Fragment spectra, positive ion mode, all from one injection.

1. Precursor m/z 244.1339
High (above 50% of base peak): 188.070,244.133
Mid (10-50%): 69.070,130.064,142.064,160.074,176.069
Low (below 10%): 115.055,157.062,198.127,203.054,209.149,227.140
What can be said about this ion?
Likely formula C15H17NO2 ([M+H]+, ion C15H18NO2+). Class: Indoles and derivatives. Retention time: 28 s.
Fragment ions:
244.133 = C15H18NO2+ precursor
198.127 = C14H16N+
188.070 = C11H10NO2+
160.074 = C10H10NO+
142.064 = C10H8N+
130.064 = C9H8N+
69.070 = C5H9+
Possible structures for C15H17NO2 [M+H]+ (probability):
Monaprenylindole A, CC(C)=CCc1ccc2c(CC(=O)O)c[nH]c2c1 0.10
CC(C)=CCOC(=O)Cc1c[nH]c2ccccc12 (in silico) 0.06
not listed 0.84

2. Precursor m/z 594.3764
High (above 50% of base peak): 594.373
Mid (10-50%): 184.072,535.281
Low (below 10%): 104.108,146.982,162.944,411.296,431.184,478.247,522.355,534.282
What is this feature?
The ion is C29H57NO9P+. Class: Glycerophospholipids. Retention time: 107 s.
Fragment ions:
594.373 = C29H57NO9P+ precursor
522.355 = C26H53NO7P+
184.072 = C5H15NO4P+

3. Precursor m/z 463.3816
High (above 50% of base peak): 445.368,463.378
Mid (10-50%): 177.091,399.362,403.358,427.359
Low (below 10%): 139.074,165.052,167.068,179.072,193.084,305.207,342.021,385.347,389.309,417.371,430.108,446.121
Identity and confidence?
The ion is C29H51O4+. Retention time: 207 s.
Fragment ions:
463.378 = C29H51O4+ precursor
445.368 = C29H49O3+
427.359 = C29H47O2+
417.371 = C28H49O2+
403.358 = C27H47O2+
399.362 = C28H47O+
385.347 = C27H45O+
193.084 = C11H13O3+
177.091 = C11H13O2+
139.074 = C8H11O2+

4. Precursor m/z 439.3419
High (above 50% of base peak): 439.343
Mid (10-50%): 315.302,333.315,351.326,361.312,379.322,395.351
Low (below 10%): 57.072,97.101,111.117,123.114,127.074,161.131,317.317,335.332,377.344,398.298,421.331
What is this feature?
The ion is C26H47O5+. Retention time: 243 s.
Fragment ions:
439.343 = C26H47O5+ precursor
421.331 = C26H45O4+
395.351 = C25H47O3+
379.322 = C24H43O3+
377.344 = C25H45O2+
361.312 = C24H41O2+
351.326 = C23H43O2+
335.332 = C23H43O+
333.315 = C23H41O+
317.317 = C23H41+
315.302 = C23H39+
161.131 = C12H17+
127.074 = C7H11O2+
111.117 = C8H15+
97.101 = C7H13+

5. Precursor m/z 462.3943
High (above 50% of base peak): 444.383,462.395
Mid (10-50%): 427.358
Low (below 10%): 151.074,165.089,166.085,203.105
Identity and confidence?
Best ion formula, uncertain: C29H52NO3+. Retention time: 246 s.
Fragment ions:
462.395 = C29H52NO3+ precursor
444.383 = C29H50NO2+
427.358 = C29H47O2+
203.105 = C13H15O2+
166.085 = C9H12NO2+
165.089 = C10H13O2+
151.074 = C9H11O2+

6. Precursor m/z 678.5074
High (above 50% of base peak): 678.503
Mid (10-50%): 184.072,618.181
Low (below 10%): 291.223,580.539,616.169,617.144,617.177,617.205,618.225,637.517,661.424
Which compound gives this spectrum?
[M+H]+ of PC 28:0, C36H72NO8P (rule-based lipid annotation). Sum composition; the individual chains are not resolved. Retention time: 317 s.
Fragment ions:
678.503 = C36H73NO8P+ precursor
184.072 = C5H15NO4P+

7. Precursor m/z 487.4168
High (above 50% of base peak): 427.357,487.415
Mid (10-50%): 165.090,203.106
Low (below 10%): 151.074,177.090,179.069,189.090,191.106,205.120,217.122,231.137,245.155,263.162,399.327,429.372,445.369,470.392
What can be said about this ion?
Best ion formula, uncertain: C32H55O3+. Class: Prenol lipids. Retention time: 351 s.
Fragment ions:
487.415 = C32H55O3+ precursor
445.369 = C29H49O3+
429.372 = C29H49O2+
427.357 = C29H47O2+
399.327 = C27H43O2+
263.162 = C16H23O3+
245.155 = C16H21O2+
231.137 = C15H19O2+
217.122 = C14H17O2+
205.120 = C13H17O2+
203.106 = C13H15O2+
191.106 = C12H15O2+
189.090 = C12H13O2+
179.069 = C10H11O3+
177.090 = C11H13O2+
165.090 = C10H13O2+
151.074 = C9H11O2+
Possible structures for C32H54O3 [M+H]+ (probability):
C=CCOCc1c(O)c(C)c(C)c2c1CCC(C)(CCCC(C)CCCC(C)CCCC(C)C)O2 0.21
Cc1c(C)c2c(c(C)c1OCC1CO1)CCC(C)(CCCC(C)CCCC(C)CCCC(C)C)O2 0.19
Cc1c(C)c2c(c(C)c1O)CC(CC1CO1)C(C)(CCCC(C)CCCC(C)CCCC(C)C)O2 0.08
Cc1c(C)c2c(c(C)c1O)CC(OC1CC1)C(C)(CCCC(C)CCCC(C)CCCC(C)C)O2 0.06
not listed 0.46

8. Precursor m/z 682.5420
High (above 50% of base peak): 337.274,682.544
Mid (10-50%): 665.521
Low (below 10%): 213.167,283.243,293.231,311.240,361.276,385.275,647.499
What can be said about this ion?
Level 3: DG 18:2_22:6 | C43H68O5 | [M+NH4]+. Retention time: 431 s.
Fragment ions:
682.544 = C43H72NO5+ precursor
647.499 = C43H67O4+
385.275 = C25H37O3+
337.274 = C21H37O3+
293.231 = C15H33O5+

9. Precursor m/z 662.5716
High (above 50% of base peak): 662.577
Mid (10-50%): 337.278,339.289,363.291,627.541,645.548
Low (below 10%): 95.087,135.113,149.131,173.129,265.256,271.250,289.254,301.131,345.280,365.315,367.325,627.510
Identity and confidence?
The ion is C41H76NO5+. Class: Glycerolipids. Retention time: 475 s.
Fragment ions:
662.577 = C41H76NO5+ precursor
645.548 = C41H73O5+
345.280 = C23H37O2+
339.289 = C21H39O3+
289.254 = C20H33O+

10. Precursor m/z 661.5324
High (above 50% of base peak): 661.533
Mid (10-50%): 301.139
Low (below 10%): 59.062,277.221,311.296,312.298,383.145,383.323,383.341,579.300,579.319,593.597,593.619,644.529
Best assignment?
Not annotated. Retention time: 497 s.

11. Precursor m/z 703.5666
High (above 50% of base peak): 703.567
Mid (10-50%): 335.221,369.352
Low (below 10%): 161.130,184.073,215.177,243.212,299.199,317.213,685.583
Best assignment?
The ion is C47H75O4+. Class: Steroids and steroid derivatives. Retention time: 497 s.
Fragment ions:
703.567 = C47H75O4+ precursor
369.352 = C27H45+
335.221 = C20H31O4+
317.213 = C20H29O3+
243.212 = C18H27+

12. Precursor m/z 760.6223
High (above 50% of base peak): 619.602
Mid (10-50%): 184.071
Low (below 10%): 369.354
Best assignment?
The ion is C43H87NO7P+. Class: Glycerophospholipids. Retention time: 501 s.
Fragment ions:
619.602 = C41H79O3+
369.354 = C27H45+
184.071 = C5H15NO4P+

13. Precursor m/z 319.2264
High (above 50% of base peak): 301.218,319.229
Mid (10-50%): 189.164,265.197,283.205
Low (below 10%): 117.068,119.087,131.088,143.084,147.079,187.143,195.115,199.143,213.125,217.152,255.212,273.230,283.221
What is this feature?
The ion is C20H31O3+. Retention time: 517 s.
Fragment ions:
319.229 = C20H31O3+ precursor
301.218 = C20H29O2+
283.205 = C20H27O+
265.197 = C20H25+
255.212 = C19H27+
189.164 = C14H21+
147.079 = C10H11O+
143.084 = C11H11+
117.068 = C9H9+

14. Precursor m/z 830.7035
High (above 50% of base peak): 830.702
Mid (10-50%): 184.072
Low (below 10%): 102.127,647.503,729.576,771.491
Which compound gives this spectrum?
[M+H]+ of PC O-40:1, C48H96NO7P (rule-based lipid annotation). Sum composition; the individual chains are not resolved. Retention time: 521 s.
Fragment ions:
830.702 = C48H97NO7P+ precursor
729.576 = C42H82O7P+
647.503 = C36H72O7P+
184.072 = C5H15NO4P+
102.127 = C6H16N+

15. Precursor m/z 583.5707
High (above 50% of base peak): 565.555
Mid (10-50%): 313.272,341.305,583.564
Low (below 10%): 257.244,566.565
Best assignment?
The ion is C37H75O4+. Class: Glycerolipids. Retention time: 535 s.
Fragment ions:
583.564 = C37H75O4+ precursor
565.555 = C37H73O3+
341.305 = C21H41O3+
313.272 = C19H37O3+

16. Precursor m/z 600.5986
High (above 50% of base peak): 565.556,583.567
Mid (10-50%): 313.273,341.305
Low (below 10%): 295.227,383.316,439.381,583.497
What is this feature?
Likely formula C37H74O4 ([M+NH4]+, ion C37H78NO4+). Class: Glycerolipids. Retention time: 535 s.
Fragment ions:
583.567 = C37H75O4+
565.556 = C37H73O3+
313.273 = C19H37O3+

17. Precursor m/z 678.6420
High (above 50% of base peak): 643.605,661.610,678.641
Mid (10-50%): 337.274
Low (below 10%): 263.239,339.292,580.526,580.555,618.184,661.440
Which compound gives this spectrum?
Likely formula C43H80O4 ([M+NH4]+, ion C43H84NO4+). Class: Glycerolipids. Retention time: 547 s.
Fragment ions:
678.641 = C43H84NO4+ precursor
661.610 = C43H81O4+
643.605 = C43H79O3+
580.526 = C36H70NO4+
337.274 = C21H37O3+

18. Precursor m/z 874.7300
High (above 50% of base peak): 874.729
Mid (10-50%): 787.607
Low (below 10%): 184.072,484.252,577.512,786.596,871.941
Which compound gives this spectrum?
Lipid: PC 42:0 (C50H100NO8P, [M+H]+). Sum composition; the individual chains are not resolved. Retention time: 549 s.
Fragment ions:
874.729 = C50H101NO8P+ precursor
184.072 = C5H15NO4P+

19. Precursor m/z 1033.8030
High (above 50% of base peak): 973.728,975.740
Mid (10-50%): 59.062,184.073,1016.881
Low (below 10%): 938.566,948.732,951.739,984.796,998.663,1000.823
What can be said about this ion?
The ion is C67H105N2O6+. Another ion of the same compound would help confirm this. Retention time: 595 s.
Fragment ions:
975.740 = C65H99O6+

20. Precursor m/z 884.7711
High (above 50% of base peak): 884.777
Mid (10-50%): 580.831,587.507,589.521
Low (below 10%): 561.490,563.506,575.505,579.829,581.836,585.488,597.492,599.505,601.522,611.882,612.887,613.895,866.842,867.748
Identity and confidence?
The ion is best explained as C56H102NO6+. Retention time: 614 s.
Fragment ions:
884.777 = C56H102NO6+ precursor
867.748 = C56H99O6+
601.522 = C39H69O4+
599.505 = C39H67O4+
589.521 = C38H69O4+
587.507 = C38H67O4+
585.488 = C38H65O4+
575.505 = C37H67O4+
561.490 = C36H65O4+

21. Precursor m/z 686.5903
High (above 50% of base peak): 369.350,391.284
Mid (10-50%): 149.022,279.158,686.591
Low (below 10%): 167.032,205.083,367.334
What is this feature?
The ion is best explained as C47H76NO2+. Retention time: 618 s.
Fragment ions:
686.591 = C47H76NO2+ precursor
369.350 = C27H45+
367.334 = C27H43+

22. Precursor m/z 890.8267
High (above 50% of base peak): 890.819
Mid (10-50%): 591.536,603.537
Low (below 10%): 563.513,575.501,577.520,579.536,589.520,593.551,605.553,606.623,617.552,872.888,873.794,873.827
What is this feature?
Likely formula C56H104O6 ([M+NH4]+, ion C56H108NO6+). Class: Glycerolipids. Retention time: 652 s.
Fragment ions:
890.819 = C56H108NO6+ precursor
873.794 = C56H105O6+
617.552 = C40H73O4+
605.553 = C39H73O4+
603.537 = C39H71O4+
593.551 = C38H73O4+
591.536 = C38H71O4+
589.520 = C38H69O4+
579.536 = C37H71O4+
577.520 = C37H69O4+
575.501 = C37H67O4+

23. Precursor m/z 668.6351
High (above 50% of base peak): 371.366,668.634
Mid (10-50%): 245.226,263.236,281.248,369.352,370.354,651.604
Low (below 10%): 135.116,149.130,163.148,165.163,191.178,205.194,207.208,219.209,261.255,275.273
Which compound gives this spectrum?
Likely formula C45H78O2 ([M+NH4]+, ion C45H82NO2+). Class: Steroids and steroid derivatives. Retention time: 656 s.
Fragment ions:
668.634 = C45H82NO2+ precursor
651.604 = C45H79O2+
371.366 = C27H47+
369.352 = C27H45+
281.248 = C18H33O2+
275.273 = C20H35+
263.236 = C18H31O+
261.255 = C19H33+
245.226 = C18H29+
219.209 = C16H27+
205.194 = C15H25+
191.178 = C14H23+
165.163 = C12H21+
163.148 = C12H19+
135.116 = C10H15+
Possible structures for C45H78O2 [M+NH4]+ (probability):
CCCCCC=CCC=CCCCCCCCC(=O)OC1CCC2(C)C(CCC3C2CCC2(C)C(C(C)CCCC(C)C)CCC32)C1 0.43
CCCCCC=CCC=CCCCCCCCC(=O)OCC(C)CCCC(C)C1CCC2C3CCC4CCCCC4(C)C3CCC12C 0.11
CCCCCC=CCC=CCCCCCCCC(=O)OC1CCCC2CCC3C4CCC(C(C)CCCC(C)C)C4(C)CCC3C21C 0.03
CCC=CCCC=CCCCCCCCCCC(=O)OC1CCC2C(CCC3C2CCC2C(C(C)CCC(CC)C(C)C)CCC23)C1 0.03
not listed 0.40

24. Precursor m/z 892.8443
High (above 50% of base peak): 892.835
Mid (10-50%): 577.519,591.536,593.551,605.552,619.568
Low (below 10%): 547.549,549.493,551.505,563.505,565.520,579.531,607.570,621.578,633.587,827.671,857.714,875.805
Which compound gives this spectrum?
Likely formula C56H106O6 ([M+NH4]+, ion C56H110NO6+). Class: Glycerolipids. Retention time: 658 s.
Fragment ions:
892.835 = C56H110NO6+ precursor
621.578 = C40H77O4+
619.568 = C40H75O4+
607.570 = C39H75O4+
605.552 = C39H73O4+
593.551 = C38H73O4+
591.536 = C38H71O4+
579.531 = C37H71O4+
577.519 = C37H69O4+
565.520 = C36H69O4+
563.505 = C36H67O4+
551.505 = C35H67O4+

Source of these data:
Organism: Mus musculus
Material: plasma
Treatment: high-fat diet plus streptozotocin
Strain: C57BL/6
Time: 24 weeks of age
Title: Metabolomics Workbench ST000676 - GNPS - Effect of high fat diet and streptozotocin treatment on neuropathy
